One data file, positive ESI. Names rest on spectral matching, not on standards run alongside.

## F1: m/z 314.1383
178.0577 5
177.0544 100 C10H9O3+
145.0283 37 C9H5O2+
121.0649 50 C8H9O+ from *CCc1ccc(O)cc1
-> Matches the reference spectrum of feruloyltyramine. Formula C18H19NO4, ion [M+H]+, structure COc1cc(C=CC(O)=NCCc2ccc(O)cc2)ccc1O. Retention 2.7 min.

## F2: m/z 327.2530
149.1323 6
147.1168 8
135.1169 19
133.1016 20
123.1173 16
123.0805 4
121.1016 31
119.0861 14 C9H11+
109.1013 46 C8H13+
107.0859 27 C8H11+
105.0700 8 C8H9+
97.1016 21 C7H13+
97.0653 6 C6H9O+
95.0859 100 C7H11+
93.0702 37 C7H9+
91.0547 15 C7H7+
83.0860 50 C6H11+
81.0704 92 C6H9+
79.0548 17 C6H7+
71.0496 6 C4H7O+
69.0705 80 C5H9+
67.0549 50 C5H7+
63.9495 49
57.0706 7 C4H9+
57.0342 32
55.0549 60 C4H7+
-> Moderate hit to Avocadyne Acetate, C#CCCCCCCCCCCCC(O)CC(O)COC(C)=O; C19H34O4 as [M+H]+. The formula is firmer than the structure. Chain, branch and double-bond positions are not determined. Retention 3.4 min.

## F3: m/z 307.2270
289.2158 12 C19H29O2+ loss of H2O
271.2043 4
261.2214 10
244.2142 8
243.2108 100 C18H27+ loss of CH2O2 + H2O
219.1385 11
201.1644 7
189.1637 39 C14H21+
187.1482 29 C14H19+
177.1641 10
173.1325 31
167.1073 6
161.1331 11
159.1167 19
149.1325 19
147.1167 17
145.1014 10
135.1169 45
133.1014 16
123.1170 17
121.1014 86
119.0857 23 C9H11+
113.0964 10
109.1016 21 C8H13+
107.0860 32 C8H11+
105.0704 8 C8H9+
95.0860 55 C7H11+
93.0704 24 C7H9+
85.0654 7 C5H9O+
81.0705 40 C6H9+
69.0706 7
57.0343 12
55.0551 6
-> Formula C19H30O3, ion [M+H]+. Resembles Oxandrolone (C1CC(C)(O)C2(C)CCC3C(CCC4CC(=O)OCC43C)C12) but not peak for peak; possibly an isomer. Retention 4.4 min.

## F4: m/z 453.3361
217.1583 30 C15H21O+
213.1633 33
205.1589 29
203.1431 25
201.1634 55 C15H21+
199.1478 53 C15H19+
189.1638 43 C14H21+
187.1480 56 C14H19+
185.1329 54 C14H17+
175.1482 45
175.1124 40 C12H15O+
173.1325 62
171.1168 46 C13H15+
163.1119 33 C11H15O+
161.1324 61
159.1170 78
157.1012 37 C12H13+
149.1323 37
149.0963 33 C10H13O+
147.1171 69
145.1013 78
135.1169 54
133.1014 94
131.0856 30 C10H11+
123.1169 39
121.1015 93
119.0858 91 C9H11+
109.1015 66 C8H13+
107.0859 100 C8H11+
105.0703 41 C8H9+
95.0859 85 C7H11+
93.0704 48 C7H9+
83.0859 26 C6H11+
81.0704 56 C6H9+
69.0705 30 C5H9+
64.0720 48
-> enoxolone, C30H46O4, [M+H-H2O]+, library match (level 2). SMILES CC1(C(=O)O)CCC2(C)CCC3(C)C(=CC(=O)C4C5(C)CCC(O)C(C)(C)C5CCC43C)C2C1. Belongs to Lipids and lipid-like molecules / Prenol lipids. Retention 4.4 min.

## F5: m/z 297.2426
279.2325 23 C18H31O2+ loss of H2O
261.2215 32 C18H29O+ loss of 2 H2O
243.2110 9
173.1327 11
161.1328 13
159.1169 10
149.1326 18
147.1171 17
145.1014 13
139.1121 17 C9H15O+
137.1328 11 C10H17+
135.1171 33
133.1015 20
131.0854 10 C10H11+
123.1171 35
121.1015 53
119.0860 13 C9H11+
111.1175 7 C8H15+
109.1016 64 C8H13+
107.0860 31 C8H11+
105.0704 13 C8H9+
97.1017 18 C7H13+
97.0654 13 C6H9O+
95.0861 100 C7H11+
93.0705 39 C7H9+
91.0549 11 C7H7+
85.0654 12 C5H9O+
83.0861 19 C6H11+
83.0499 8 C5H7O+
81.0705 98 C6H9+
79.0548 20 C6H7+
71.0498 19 C4H7O+
69.0706 40 C5H9+
67.0549 59 C5H7+
57.0343 8 C3H5O+
55.0550 13 C4H7+
-> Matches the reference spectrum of FA 18:1;O2: C18H34O4, ion [M+H-H2O]+. (fatty acid). Retention 4.5 min.

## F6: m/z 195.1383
195.1382 14 precursor
185.0063 22
177.1276 39 C12H17O+ loss of H2O
166.9957 33
159.1171 21
157.0117 8
149.1327 87
135.1170 23
135.0803 13 C9H11O+ loss of C3H8O
135.0441 9
133.1016 9
131.0860 12 C10H11+ loss of C2H8O2
121.1015 27
121.0650 15 C8H9O+ loss of C4H10O
118.9252 14
117.0701 17 C9H9+ loss of C3H10O2
111.0810 8 C7H11O+ loss of C5H8O
111.0442 8
109.1016 97 C8H13+ loss of C4H6O2
107.0860 75 C8H11+ loss of C4H8O2
107.0496 30 C7H7O+ loss of C5H12O
97.1017 11 C7H13+ loss of C5H6O2
97.0653 11 C6H9O+ loss of C6H10O
95.0861 61 C7H11+
95.0496 13 C6H7O+
93.0704 100 C7H9+
91.0547 12 C7H7+
90.9483 9
83.0861 15 C6H11+
83.0497 11 C5H7O+
81.0705 75 C6H9+
79.0549 55 C6H7+
69.0706 35 C5H9+
67.0550 76 C5H7+
61.0115 8
55.0550 47 C4H7+
-> Neutral formula C12H20O3 ([M+H-H2O]+); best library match 5-(6-Methyl-6-hydroxyheptyl)furan-2(5H)-one, SMILES CC(C)(O)CCCCCC1C=CC(=O)O1. (Dihydrofurans). Retention 4.6 min.

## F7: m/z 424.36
229.1957 15 C17H25+
217.1951 15 C16H25+
215.1795 24 C16H23+
203.1799 33 C15H23+
201.1644 28 C15H21+
199.1482 15
191.1795 15
189.1637 37 C14H21+
187.1483 32 C14H19+
185.1323 15
177.1644 14 C13H21+
175.1484 31
173.1325 26
171.1164 13
163.1483 22
161.1326 37
159.1169 35
149.1327 30
147.1169 36
145.1014 32
137.1324 25 C10H17+
135.1169 47
133.1013 42
131.0858 15
123.1171 34
121.1015 56
119.0859 39 C9H11+
109.1015 70 C8H13+
107.0858 55 C8H11+
105.0702 26 C8H9+
95.0860 100 C7H11+
93.0704 25 C7H9+
83.0860 13 C6H11+
81.0704 59 C6H9+
69.0704 29
67.0549 14 C5H7+
-> Level 3: C29H45NO | [M+H]+ | CC(NCCc1ccccc1)C1CCC2C3CCC4CC(O)CCC4(C)C3CCC12C or isomer. Retention 6.2 min.

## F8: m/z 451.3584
241.1961 18 C18H25+
229.1948 21
217.1956 19
215.1796 39 C16H23+
203.1796 37 C15H23+
201.1639 43 C15H21+
199.1486 17 C15H19+
189.1643 42 C14H21+
187.1484 38 C14H19+
185.1327 18 C14H17+
177.1642 19 C13H21+
175.1483 41
173.1325 36
163.1485 23
161.1324 44
159.1169 40
149.1327 49
147.1170 48
145.1015 44
137.1325 25 C10H17+
135.1170 48
133.1014 59
131.0860 25 C10H11+
123.1172 33
121.1016 74
119.0859 50 C9H11+
109.1017 72 C8H13+
107.0860 75 C8H11+
105.0704 31 C8H9+
95.0861 100 C7H11+
93.0705 38 C7H9+
89.0603 47
83.0863 18 C6H11+
81.0705 53 C6H9+
69.0706 31 C5H9+
64.0858 33
-> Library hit: methyl betulonate; C31H48O3; [M+H-H2O]+; C=C(C)C1CCC2(C(=O)OC)CCC3(C)C(CCC4C5(C)CCC(=O)C(C)(C)C5CCC43C)C12. Retention 6.6 min.

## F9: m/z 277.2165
259.2048 14 C18H27O+ loss of H2O
241.1948 10
231.2110 39
217.1951 29
191.1796 25
175.1484 20
171.1167 10
161.1327 30
161.0964 14
149.1323 20
147.1169 48
147.0806 32
135.1169 31
133.1014 83
133.0651 29
131.0856 11 C10H11+
123.1170 22
121.1015 56
119.0858 87 C9H11+
109.1016 49 C8H13+
107.0860 49 C8H11+
107.0496 14
105.0703 39 C8H9+
97.1018 11 C7H13+
95.0860 100 C7H11+
93.0704 71 C7H9+
91.0547 41 C7H7+
83.0862 19 C6H11+
81.0704 95 C6H9+
79.0548 37 C6H7+
71.0862 11 C5H11+
69.0706 33 C5H9+
67.0549 72 C5H7+
64.0314 19
57.0706 20 C4H9+
55.0550 21 C4H7+
-> Level 3: C18H28O2 | [M+H]+ | FA 18:4 or isomer. Belongs to fatty acid. Retention 6.9 min.

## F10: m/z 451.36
217.1953 25
215.1798 49 C16H23+
213.1638 17 C16H21+
203.1795 38 C15H23+
201.1639 52 C15H21+
199.1486 19 C15H19+
191.1800 14 C14H23+
189.1640 39 C14H21+
187.1485 32 C14H19+
185.1328 16 C14H17+
175.1482 32
173.1328 40
171.1163 15 C13H15+
163.1486 16
161.1327 46
159.1169 54
149.1326 38
147.1171 64
145.1013 51
137.1326 24 C10H17+
135.1171 54
133.1014 69
131.0858 32 C10H11+
123.1171 38
121.1015 83
119.0859 62 C9H11+
109.1016 73 C8H13+
107.0860 78 C8H11+
105.0702 42 C8H9+
95.0860 100 C7H11+
93.0704 40 C7H9+
91.0546 15 C7H7+
83.0863 17 C6H11+
81.0705 60 C6H9+
69.0706 33 C5H9+
64.0781 26
-> methyl betulonate, C31H48O3, [M+H-H2O]+, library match (level 2). SMILES C=C(C)C1CCC2(C(=O)OC)CCC3(C)C(CCC4C5(C)CCC(=O)C(C)(C)C5CCC43C)C12. Belongs to Lipids and lipid-like molecules > Prenol lipids. Retention 7.1 min.

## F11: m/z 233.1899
233.1899 63 precursor
216.1829 14
215.1795 100 C16H23+ loss of H2O
189.1638 6 C14H21+ loss of C2H4O
187.1487 11 C14H19+ loss of C2H6O
177.1280 9 C12H17O+ loss of C4H8
175.1481 22
173.1325 26
163.1116 8 C11H15O+ loss of C5H10
161.1319 11
159.1168 50
151.1118 8
149.1327 17
149.0958 7 C10H13O+ loss of C6H12
147.1169 30
145.1011 33
137.0964 7 C9H13O+ loss of C7H12
135.1171 21
133.1012 24
131.0858 16 C10H11+
123.1168 11
121.1013 33
119.0857 30 C9H11+
109.1014 27 C8H13+
107.0859 33 C8H11+
105.0701 18 C8H9+
97.0652 7 C6H9O+
95.0860 36 C7H11+
93.0703 17 C7H9+
83.0860 17 C6H11+
81.0704 14 C6H9+
79.0546 6 C6H7+
69.0703 14 C5H9+
67.0547 7 C5H7+
64.0833 17
55.0549 8 C4H7+
-> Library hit: Sclareolide; C16H26O2; [M+H-H2O]+; CC1(C)CCCC2(C)C1CCC1(C)OC(=O)CC12. Retention 7.4 min.

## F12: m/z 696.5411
311.2945 12
280.2631 7 C18H34NO+
263.2561 30
262.2528 100 C18H32N+
250.2528 9 C17H32N+
135.1169 4
121.1013 6
119.0857 5 C9H11+
107.0859 5 C8H11+
95.0858 6 C7H11+
94.0656 9 C6H8N+
93.0702 6 C7H9+
81.0704 7
79.0546 4
69.0705 4
67.0549 7
-> Level 3: C40H73NO8 | [M+H]+ | HexCer 18:2;O2/16:1 or isomer. Belongs to hexosylceramide. Retention 8.9 min.

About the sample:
Source: Euphorbiaceae
Mass spectrometer: Q-Exactive Plus
Preparation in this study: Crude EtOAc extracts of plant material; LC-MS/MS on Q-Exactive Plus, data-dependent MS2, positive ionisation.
Run details: setting: New Caledonia; method: Q-Exactive Plus, ddMS2, positive mode; material: plant crude extract; extract: ethyl acetate
Study: New Caledonian Euphorbiaceae part2
